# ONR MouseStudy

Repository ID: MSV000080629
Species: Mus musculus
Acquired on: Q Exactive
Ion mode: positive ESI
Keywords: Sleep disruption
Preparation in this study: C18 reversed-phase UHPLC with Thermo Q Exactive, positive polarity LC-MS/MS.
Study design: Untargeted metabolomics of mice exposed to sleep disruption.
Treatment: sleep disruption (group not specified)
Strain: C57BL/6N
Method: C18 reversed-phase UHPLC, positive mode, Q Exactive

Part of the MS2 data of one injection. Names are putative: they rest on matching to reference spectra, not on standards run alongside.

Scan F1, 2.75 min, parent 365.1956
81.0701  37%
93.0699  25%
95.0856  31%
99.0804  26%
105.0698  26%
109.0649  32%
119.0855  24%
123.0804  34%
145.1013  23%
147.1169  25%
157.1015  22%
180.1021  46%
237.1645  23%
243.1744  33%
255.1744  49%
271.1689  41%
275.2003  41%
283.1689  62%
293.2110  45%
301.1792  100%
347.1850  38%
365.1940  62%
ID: Precursor ion composition C20H29O6+; no structure assigned.
Assigned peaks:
  365.1940 = C20H29O6+ (precursor)
  347.1850 = C20H27O5+ (loss of H2O)
  301.1792 = C19H25O3+ (loss of CH2O2 + H2O)
  293.2110 = C18H29O3+ (loss of C2O3)
  283.1689 = C19H23O2+ (loss of CH6O4)
  275.2003 = C18H27O2+ (loss of C2H2O4)
  271.1689 = C18H23O2+ (loss of C2H6O4)
  255.1744 = C18H23O+
  243.1744 = C17H23O+
  237.1645 = C18H21+
  157.1015 = C12H13+
  147.1169 = C11H15+
  145.1013 = C11H13+
  123.0804 = C8H11O+
  119.0855 = C9H11+
  109.0649 = C7H9O+
  105.0698 = C8H9+
  99.0804 = C6H11O+
  95.0856 = C7H11+
  93.0699 = C7H9+
  81.0701 = C6H9+

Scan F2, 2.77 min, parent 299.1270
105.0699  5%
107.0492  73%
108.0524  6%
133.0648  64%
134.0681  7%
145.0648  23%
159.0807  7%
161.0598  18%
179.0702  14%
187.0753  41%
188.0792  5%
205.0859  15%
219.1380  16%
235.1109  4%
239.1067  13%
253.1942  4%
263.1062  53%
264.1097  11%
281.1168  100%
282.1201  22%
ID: Level 3: C18H18O4 | [M+H]+ | Enterolactone or isomer | c1c(O)cccc1CC1COC(=O)C1Cc1cccc(O)c1.
Assigned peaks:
  281.1168 = C18H17O3+ (loss of H2O)
  263.1062 = C18H15O2+ (loss of 2 H2O)
  239.1067 = C16H15O2+ (loss of C2H4O2)
  235.1109 = C17H15O+ (loss of CH2O2 + H2O)
  205.0859 = C12H13O3+ (loss of C6H6O)
  187.0753 = C12H11O2+
  179.0702 = C10H11O3+
  161.0598 = C10H9O2+
  159.0807 = C11H11O+
  145.0648 = C10H9O+
  133.0648 = C9H9O+
  107.0492 = C7H7O+

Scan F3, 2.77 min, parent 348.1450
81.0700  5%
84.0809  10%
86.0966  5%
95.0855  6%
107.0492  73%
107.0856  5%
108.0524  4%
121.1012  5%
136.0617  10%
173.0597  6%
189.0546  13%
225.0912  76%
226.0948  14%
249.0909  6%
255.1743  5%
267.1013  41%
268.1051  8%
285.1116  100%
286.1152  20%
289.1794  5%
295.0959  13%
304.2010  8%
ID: Ion C18H22NO6+, likely [M+NH4]+ of C18H18O6; structure open.
Assigned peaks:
  295.0959 = C18H15O4+ (loss of 2 H2O + NH3)
  285.1116 = C17H17O4+ (loss of CH5NO2)
  267.1013 = C17H15O3+ (loss of CH7NO3)
  249.0909 = C17H13O2+ (loss of CH9NO4)
  225.0912 = C15H13O2+
  189.0546 = C11H9O3+
  173.0597 = C11H9O2+
  107.0856 = C8H11+
  107.0492 = C7H7O+
  95.0855 = C7H11+
  81.0700 = C6H9+

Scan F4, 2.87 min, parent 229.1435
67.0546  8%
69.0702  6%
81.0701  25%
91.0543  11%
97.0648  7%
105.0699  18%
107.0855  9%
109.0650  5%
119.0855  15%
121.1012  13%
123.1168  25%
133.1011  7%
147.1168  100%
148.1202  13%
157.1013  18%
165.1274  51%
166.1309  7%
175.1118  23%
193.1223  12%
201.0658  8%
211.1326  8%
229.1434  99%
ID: Tentative: FA 12:2;O2 (C12H20O4, [M+H]+). Class: fatty acid.
Assigned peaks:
  229.1434 = C12H21O4+ (precursor)
  193.1223 = C12H17O2+ (loss of 2 H2O)
  175.1118 = C12H15O+ (loss of 3 H2O)
  165.1274 = C11H17O+ (loss of CH2O2 + H2O)
  157.1013 = C12H13+ (loss of H8O4)
  147.1168 = C11H15+ (loss of CH6O4)
  123.1168 = C9H15+
  119.0855 = C9H11+
  109.0650 = C7H9O+
  107.0855 = C8H11+
  105.0699 = C8H9+
  97.0648 = C6H9O+
  91.0543 = C7H7+
  81.0701 = C6H9+
  69.0702 = C5H9+
  67.0546 = C5H7+

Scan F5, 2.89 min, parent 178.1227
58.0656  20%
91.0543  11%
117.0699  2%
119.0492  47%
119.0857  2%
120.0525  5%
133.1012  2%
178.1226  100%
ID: The ion is C11H16NO+.
Assigned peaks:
  178.1226 = C11H16NO+ (precursor)
  119.0857 = C9H11+ (loss of C2H5NO)
  119.0492 = C8H7O+ (loss of C3H9N)
  117.0699 = C9H9+ (loss of C2H7NO)
  91.0543 = C7H7+ (loss of C4H9NO)
  58.0656 = C3H8N+
Chance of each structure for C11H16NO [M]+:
  34% (3-formylphenyl)methyl-trimethylazanium, C[N+](C)(C)Cc1cccc(C=O)c1
  27% (2-formylphenyl)methyl-trimethylazanium, C[N+](C)(C)Cc1ccccc1C=O
  16% trimethyl(phenacyl)azanium, C[N+](C)(C)CC(=O)c1ccccc1
  4% (4-formylphenyl)methyl-trimethylazanium, C[N+](C)(C)Cc1ccc(C=O)cc1
  19% something else
